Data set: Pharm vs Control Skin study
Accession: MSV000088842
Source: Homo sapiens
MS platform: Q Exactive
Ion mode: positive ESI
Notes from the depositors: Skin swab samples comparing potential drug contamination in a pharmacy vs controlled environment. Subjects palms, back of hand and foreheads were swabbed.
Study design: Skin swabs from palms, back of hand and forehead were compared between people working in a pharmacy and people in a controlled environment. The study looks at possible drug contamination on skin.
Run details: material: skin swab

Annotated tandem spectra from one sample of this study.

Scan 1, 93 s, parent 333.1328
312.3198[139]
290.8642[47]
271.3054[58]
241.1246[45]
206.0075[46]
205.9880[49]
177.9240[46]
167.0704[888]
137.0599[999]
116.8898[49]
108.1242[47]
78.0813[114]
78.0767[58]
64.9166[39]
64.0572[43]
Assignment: Main product ions: 167.0704 C9H11O3+, 137.0599 C8H9O2+. Composition C18H21O6+; not identified further.

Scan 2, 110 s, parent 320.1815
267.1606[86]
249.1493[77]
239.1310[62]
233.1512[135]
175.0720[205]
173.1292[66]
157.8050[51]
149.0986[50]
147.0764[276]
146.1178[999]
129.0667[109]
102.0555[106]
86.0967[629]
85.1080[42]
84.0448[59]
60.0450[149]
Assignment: Assigned ions: 175.0720 C6H11N2O4+, 147.0764 C5H11N2O3+, 146.1178 C7H16NO2+, 86.0967 C5H12N+. C13H26N3O6+; most likely C13H25N3O6 as [M+H]+. No structure assigned.
Candidates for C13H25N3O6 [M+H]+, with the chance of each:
COC(=O)C(CC(C)C)NC(=O)C(CO)NC(=O)C(N)CO (in silico) 0.19
CCC(C)C(NC(=O)C(CO)NC(=O)C(N)CO)C(=O)OC (in silico) 0.03
none of these 0.78

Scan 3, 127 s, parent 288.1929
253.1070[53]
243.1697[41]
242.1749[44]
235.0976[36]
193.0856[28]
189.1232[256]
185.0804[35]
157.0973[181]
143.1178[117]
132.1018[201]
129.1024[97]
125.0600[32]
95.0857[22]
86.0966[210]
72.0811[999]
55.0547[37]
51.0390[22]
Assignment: Assigned ions: 189.1232 C8H17N2O3+, 86.0966 C5H12N+, 72.0811 C4H10N+. C13H26N3O4+; most likely C13H25N3O4 as [M+H]+. No structure assigned.
Candidates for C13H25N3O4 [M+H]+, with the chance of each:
Val-Gly-Ile, CCC(C)C(NC(=O)CNC(=O)C(N)C(C)C)C(=O)O 0.36
Val-Gly-Leu, CC(C)CC(NC(=O)CNC(=O)C(N)C(C)C)C(=O)O 0.09
none of these 0.55

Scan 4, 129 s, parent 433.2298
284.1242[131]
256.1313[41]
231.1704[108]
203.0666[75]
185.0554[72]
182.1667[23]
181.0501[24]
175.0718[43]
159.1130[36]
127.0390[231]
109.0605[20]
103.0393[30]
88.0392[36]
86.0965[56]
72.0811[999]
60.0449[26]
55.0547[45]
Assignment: Fragment formulas: 284.1242 C12H18N3O5+, 231.1704 C11H23N2O3+, 203.0666 C7H11N2O5+, 185.0554 C7H9N2O4+, 127.0390 C6H7O3+, 72.0811 C4H10N+. C18H33N4O8+; most likely C18H32N4O8 as [M+H]+. No structure assigned.
Candidates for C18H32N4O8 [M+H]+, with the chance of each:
CC(C)CC(NC(=O)C(NC(=O)C(CO)NC(=O)C(N)CC(=O)O)C(C)C)C(=O)O (in silico) 0.09
CC(C)CC(NC(=O)C(NC(=O)C(CC(=O)O)NC(=O)C(N)CO)C(C)C)C(=O)O (in silico) 0.04
none of these 0.87

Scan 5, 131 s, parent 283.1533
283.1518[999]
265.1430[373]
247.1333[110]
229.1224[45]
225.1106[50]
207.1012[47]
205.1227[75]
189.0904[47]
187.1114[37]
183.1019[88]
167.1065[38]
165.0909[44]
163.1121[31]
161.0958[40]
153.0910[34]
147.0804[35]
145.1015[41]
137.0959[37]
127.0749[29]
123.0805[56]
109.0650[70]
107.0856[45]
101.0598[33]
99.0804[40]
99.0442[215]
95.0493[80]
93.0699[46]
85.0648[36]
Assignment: No annotation.

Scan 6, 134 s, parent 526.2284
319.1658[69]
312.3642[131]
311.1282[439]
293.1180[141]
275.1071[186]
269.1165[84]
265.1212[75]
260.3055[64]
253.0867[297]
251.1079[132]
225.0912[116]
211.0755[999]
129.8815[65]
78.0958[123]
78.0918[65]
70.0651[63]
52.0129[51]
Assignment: Unassigned.

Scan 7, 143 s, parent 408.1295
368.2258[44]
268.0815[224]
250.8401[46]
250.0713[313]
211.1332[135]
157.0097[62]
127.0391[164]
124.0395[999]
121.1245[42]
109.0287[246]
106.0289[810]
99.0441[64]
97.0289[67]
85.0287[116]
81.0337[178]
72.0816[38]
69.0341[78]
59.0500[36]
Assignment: Assigned ions: 268.0815 C12H14NO6+, 250.0713 C12H12NO5+, 124.0395 C6H6NO2+, 109.0287 C6H5O2+, 106.0289 C6H4NO+, 81.0337 C5H5O+. C19H22NO9+; most likely C19H21NO9 as [M+H]+. No structure assigned.
Candidates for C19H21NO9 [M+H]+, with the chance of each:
COc1cc(O)ccc1OC1OC(COC(=O)c2cccnc2)C(O)C(O)C1O (in silico) 0.10
COc1cc(OC2OC(COC(=O)c3cccnc3)C(O)C(O)C2O)ccc1O (in silico) 0.04
none of these 0.86

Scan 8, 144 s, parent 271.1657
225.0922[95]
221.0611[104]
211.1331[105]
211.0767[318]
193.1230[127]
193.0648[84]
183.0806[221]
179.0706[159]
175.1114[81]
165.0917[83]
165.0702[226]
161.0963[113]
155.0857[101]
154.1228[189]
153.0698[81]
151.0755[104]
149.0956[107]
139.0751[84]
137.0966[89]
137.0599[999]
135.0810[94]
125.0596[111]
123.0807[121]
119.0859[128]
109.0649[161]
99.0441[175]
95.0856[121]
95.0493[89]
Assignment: Composition C13H23N2O4+; not identified further. Another ion of the same compound would help confirm this.

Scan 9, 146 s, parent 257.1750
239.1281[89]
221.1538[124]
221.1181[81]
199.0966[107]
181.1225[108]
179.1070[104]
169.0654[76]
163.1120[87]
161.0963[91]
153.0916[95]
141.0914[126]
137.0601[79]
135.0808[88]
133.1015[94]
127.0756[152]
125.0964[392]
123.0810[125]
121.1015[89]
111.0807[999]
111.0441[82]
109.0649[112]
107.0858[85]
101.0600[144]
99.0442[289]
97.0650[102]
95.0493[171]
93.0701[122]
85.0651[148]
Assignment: Fragment formulas: 125.0964 C8H13O+, 111.0807 C7H11O+, 99.0442 C5H7O2+. Composition C14H25O4+; not identified further.

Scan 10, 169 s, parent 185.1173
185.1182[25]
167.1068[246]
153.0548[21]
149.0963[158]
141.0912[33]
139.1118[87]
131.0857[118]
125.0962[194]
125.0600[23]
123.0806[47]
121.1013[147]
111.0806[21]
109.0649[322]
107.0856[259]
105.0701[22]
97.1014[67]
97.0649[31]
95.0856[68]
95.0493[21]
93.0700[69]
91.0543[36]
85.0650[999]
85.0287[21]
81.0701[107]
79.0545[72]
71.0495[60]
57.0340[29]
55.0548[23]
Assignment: Fragment formulas: 167.1068 C10H15O2+, 149.0963 C10H13O+, 125.0962 C8H13O+, 109.0649 C7H9O+, 107.0856 C8H11+, 85.0650 C5H9O+. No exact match. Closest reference: 6-[(2Z)-pent-2-en-1-yl]oxan-2-one, CCC=CCC1CCCC(=O)O1 ([M+H]+ 169.1223), shifted by +15.9949 (+O). So [M+H]+ of C10H16O3. Treat the relationship as a lead only.

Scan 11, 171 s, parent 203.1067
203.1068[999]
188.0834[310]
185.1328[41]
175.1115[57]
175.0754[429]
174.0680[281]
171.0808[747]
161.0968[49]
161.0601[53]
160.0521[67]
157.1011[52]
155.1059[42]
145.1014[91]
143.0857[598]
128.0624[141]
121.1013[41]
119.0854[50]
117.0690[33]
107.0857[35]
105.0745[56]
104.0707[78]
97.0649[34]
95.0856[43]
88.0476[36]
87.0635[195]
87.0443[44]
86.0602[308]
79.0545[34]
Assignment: Assigned ions: 175.0754 C11H11O2+, 171.0808 C12H11O+, 143.0857 C11H11+. Composition C13H15O2+; not identified further.

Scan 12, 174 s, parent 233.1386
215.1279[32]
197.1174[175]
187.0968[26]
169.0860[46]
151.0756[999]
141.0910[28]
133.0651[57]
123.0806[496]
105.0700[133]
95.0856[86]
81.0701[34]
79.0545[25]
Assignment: Main product ions: 197.1174 C11H17O3+, 151.0756 C9H11O2+, 123.0806 C8H11O+. C11H21O5+; most likely C11H20O5 as [M+H]+. No structure assigned.

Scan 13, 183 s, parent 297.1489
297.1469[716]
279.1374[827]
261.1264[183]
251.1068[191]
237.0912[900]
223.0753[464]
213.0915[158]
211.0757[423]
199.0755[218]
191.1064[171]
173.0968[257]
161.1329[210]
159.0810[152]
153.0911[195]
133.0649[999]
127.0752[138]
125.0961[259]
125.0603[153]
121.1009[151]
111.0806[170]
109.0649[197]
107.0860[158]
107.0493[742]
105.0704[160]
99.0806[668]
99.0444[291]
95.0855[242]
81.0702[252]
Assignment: Unassigned.

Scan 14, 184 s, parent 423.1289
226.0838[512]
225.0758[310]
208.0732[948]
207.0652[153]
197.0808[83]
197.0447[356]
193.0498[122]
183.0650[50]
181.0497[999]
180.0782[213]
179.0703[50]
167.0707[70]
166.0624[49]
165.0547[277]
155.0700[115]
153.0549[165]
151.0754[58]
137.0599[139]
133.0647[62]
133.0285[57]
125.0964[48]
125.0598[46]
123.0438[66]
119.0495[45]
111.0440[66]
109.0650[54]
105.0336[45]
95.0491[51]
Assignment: Assigned ions: 197.0447 C9H9O5+, 181.0497 C9H9O4+. C20H23O10+; most likely C20H22O10 as [M+H]+. No structure assigned.
Candidates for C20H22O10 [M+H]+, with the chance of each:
COc1cc(C(=O)C(CO)Oc2c(OC)cc(C(=O)O)cc2OC)cc(OC)c1O 0.47
none of these 0.53

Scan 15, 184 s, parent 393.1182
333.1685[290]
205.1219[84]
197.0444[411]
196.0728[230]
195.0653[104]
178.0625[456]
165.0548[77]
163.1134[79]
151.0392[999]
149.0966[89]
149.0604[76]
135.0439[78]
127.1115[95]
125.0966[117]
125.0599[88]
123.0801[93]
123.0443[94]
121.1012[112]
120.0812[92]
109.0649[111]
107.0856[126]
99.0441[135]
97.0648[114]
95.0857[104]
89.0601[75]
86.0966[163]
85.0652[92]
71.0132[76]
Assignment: Main product ions: 197.0444 C9H9O5+, 151.0392 C8H7O3+. Ion C19H21O9+; neutral C19H20O9, RDBE 10; structure open.

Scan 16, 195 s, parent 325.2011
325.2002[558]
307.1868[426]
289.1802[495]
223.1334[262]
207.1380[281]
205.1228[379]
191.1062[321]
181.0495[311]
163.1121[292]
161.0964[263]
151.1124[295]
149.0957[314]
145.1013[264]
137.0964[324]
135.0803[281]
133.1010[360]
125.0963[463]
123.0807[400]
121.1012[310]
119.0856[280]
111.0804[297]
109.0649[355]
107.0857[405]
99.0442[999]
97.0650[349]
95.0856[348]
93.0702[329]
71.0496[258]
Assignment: Fragment formulas: 289.1802 C18H25O3+, 125.0963 C8H13O+, 99.0442 C5H7O2+. Composition C18H29O5+; not identified further.

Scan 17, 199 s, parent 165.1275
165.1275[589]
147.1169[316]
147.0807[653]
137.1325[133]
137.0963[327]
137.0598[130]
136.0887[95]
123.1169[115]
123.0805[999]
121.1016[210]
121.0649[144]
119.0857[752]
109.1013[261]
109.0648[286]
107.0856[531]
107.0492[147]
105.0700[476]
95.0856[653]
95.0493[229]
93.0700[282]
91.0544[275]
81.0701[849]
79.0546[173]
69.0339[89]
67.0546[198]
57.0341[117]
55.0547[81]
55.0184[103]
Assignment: Fragment formulas: 123.0805 C8H11O+, 119.0857 C9H11+, 95.0856 C7H11+, 81.0701 C6H9+. Composition C11H17O+; not identified further.

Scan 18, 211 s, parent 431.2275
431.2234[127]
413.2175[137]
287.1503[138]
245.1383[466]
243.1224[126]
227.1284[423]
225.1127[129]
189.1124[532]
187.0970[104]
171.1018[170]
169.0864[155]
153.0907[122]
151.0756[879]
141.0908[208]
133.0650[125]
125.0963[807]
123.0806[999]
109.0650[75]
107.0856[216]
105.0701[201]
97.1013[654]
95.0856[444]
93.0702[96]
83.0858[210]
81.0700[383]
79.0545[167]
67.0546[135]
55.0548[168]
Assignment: Composition C21H35O9+; not identified further.

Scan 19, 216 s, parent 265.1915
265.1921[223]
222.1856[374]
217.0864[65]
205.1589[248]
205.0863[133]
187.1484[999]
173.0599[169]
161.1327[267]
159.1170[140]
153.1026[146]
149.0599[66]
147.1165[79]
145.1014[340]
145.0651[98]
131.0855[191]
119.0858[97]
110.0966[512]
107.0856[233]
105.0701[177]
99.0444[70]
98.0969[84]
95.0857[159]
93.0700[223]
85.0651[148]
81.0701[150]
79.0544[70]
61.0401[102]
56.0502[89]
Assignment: Main product ions: 222.1856 C14H24NO+, 205.1589 C14H21O+, 187.1484 C14H19+, 161.1327 C12H17+, 145.1014 C11H13+, 110.0966 C7H12N+. Formula only (level 4): ion C15H25N2O2+; adduct uncertain.

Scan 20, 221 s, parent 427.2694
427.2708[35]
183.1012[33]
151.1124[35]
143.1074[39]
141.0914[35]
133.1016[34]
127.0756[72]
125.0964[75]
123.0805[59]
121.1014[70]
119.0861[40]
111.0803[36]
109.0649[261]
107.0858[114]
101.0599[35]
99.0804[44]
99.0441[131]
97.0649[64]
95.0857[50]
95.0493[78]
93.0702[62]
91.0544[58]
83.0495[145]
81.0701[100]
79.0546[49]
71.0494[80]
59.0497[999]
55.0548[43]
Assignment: Assigned ions: 109.0649 C7H9O+, 83.0495 C5H7O+, 59.0497 C3H7O+. The ion is best explained as C23H39O7+.
